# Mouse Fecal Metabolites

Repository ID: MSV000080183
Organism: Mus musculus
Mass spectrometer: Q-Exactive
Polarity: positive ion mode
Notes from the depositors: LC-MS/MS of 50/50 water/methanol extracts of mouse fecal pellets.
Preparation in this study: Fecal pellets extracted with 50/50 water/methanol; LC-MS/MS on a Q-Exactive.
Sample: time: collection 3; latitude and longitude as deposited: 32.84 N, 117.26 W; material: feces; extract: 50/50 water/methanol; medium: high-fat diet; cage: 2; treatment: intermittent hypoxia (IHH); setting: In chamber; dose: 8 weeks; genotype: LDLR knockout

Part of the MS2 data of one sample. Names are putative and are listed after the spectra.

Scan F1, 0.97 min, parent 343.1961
70.0661 100 (C4H8N+)
72.0810 31 (C4H10N+)
86.0974 59 (C5H12N+)
110.0726 9
116.0721 69
136.0777 11
183.1163 9
183.1524 6
185.0953 6 (C13H13O+ (loss of C2H14N4O4))
200.1429 7 (C14H18N+ (loss of CH9N3O5))
201.1272 9
229.1217 9
229.1585 23 (C14H19N3+•)
231.0974 43 (C9H15N2O5+ (loss of C6H12N2))
239.1427 11
267.1374 10
309.1496 20
326.1765 8
Scan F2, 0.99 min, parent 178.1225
56.0500 5 (C3H6N+ (loss of C8H10O))
58.0656 22 (C3H8N+ (loss of C8H8O))
70.0654 8 (C4H8N+ (loss of C7H8O))
84.0445 5 (C4H6NO+ (loss of C7H10))
84.0808 6 (C5H10N+ (loss of C6H6O))
88.0216 7
91.0542 14 (C7H7+ (loss of C4H9NO))
104.0527 7
119.0493 52 (C8H7O+ (loss of C3H9N))
120.0528 6
120.0822 5
129.1024 6
130.0500 9
154.9438 4
155.9744 6
172.9526 23
174.9851 8
178.1227 100 (C11H16NO+ (precursor))
Scan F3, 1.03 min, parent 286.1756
70.0654 83 (C4H8N+)
71.0687 4
72.0810 59 (C4H10N+)
84.0443 3
84.0809 4
86.0964 21 (C5H12N+)
116.0707 20 (C5H10NO2+ (loss of C8H14N2O2))
118.0863 7 (C5H12NO2+ (loss of C8H12N2O2))
127.0867 100 (C6H11N2O+ (loss of C7H13NO3))
128.0903 7
143.1180 89 (C7H15N2O+ (loss of C6H9NO3))
155.0815 59 (C7H11N2O2+ (loss of C6H13NO2))
156.0859 5
171.1127 35 (C8H15N2O2+ (loss of C5H9NO2))
173.0920 8 (C7H13N2O3+ (loss of C6H11NO))
229.1544 20 (C11H21N2O3+ (loss of C2H3NO))
269.1483 4
286.1758 10 (C13H24N3O4+ (precursor))
Scan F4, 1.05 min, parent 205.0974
118.0651 9 (C8H8N+ (loss of C3H5NO2))
132.0809 4 (C9H10N+ (loss of C2H3NO2))
144.0809 13 (C10H10N+ (loss of CH3NO2))
146.0601 78 (C9H8NO+ (loss of C2H5NO))
147.0636 9
159.0915 8 (C10H11N2+ (loss of CH2O2))
170.0600 4 (C11H8NO+ (loss of H2O + NH3))
188.0707 100 (C11H10NO2+ (loss of NH3))
189.0741 17
Scan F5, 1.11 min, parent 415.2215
70.0654 100 (C4H8N+)
71.0693 5
72.0810 15 (C4H10N+)
86.0964 15 (C5H12N+)
102.0552 7 (C4H8NO2+)
127.0867 13 (C6H11N2O+)
132.1037 6
155.0814 39 (C7H11N2O2+)
159.0782 4
187.0716 10 (C7H11N2O4+)
197.1286 9 (C10H17N2O2+)
229.1212 4 (C15H17O2+ (loss of C3H14N4O5))
229.1541 10 (C11H21N2O3+ (loss of C7H10N2O4))
243.1333 12 (C11H19N2O4+ (loss of C7H12N2O3))
256.1325 4 (C16H18NO2+ (loss of C2H13N3O5))
284.1232 21 (C12H18N3O5+ (loss of C6H13NO2))
285.1315 5
415.2187 20 (C18H31N4O7+ (precursor))

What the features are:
F1 (343.1961): Ion C15H27N4O5+, likely [M+H]+ of C15H26N4O5; structure open.
F2 (178.1225): The ion is C11H16NO+. Likely class: Benzene and substituted derivatives.
Ranked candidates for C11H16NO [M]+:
(2-formylphenyl)methyl-trimethylazanium, C[N+](C)(C)Cc1ccccc1C=O (28%)
(3-formylphenyl)methyl-trimethylazanium, C[N+](C)(C)Cc1cccc(C=O)c1 (22%)
trimethyl(phenacyl)azanium, C[N+](C)(C)CC(=O)c1ccccc1 (10%)
something else (40%)
F3 (286.1756): Ion C13H24N3O4+, likely [M+H]+ of C13H23N3O4; structure open. Likely class: Carboxylic acids and derivatives.
F4 (205.0974): [M+H]+ of Tryptophan (C11H12N2O2); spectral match. NC(Cc1c[nH]c2ccccc12)C(=O)O Could also be O=C(O)CNCc1c[nH]c2ccccc12. Compound class: Indoles and derivatives.
F5 (415.2215): Ion C18H31N4O7+, likely [M+H]+ of C18H30N4O7; structure open. Likely class: Polypeptides.
Ranked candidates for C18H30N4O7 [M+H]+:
CCC(C)C(NC(=O)C(CCC(=O)O)NC(=O)CNC(=O)C1CCCN1)C(=O)O (in silico) (10%)
CC(C)CC(NC(=O)C(CCC(=O)O)NC(=O)CNC(=O)C1CCCN1)C(=O)O (in silico) (9%)
something else (81%)
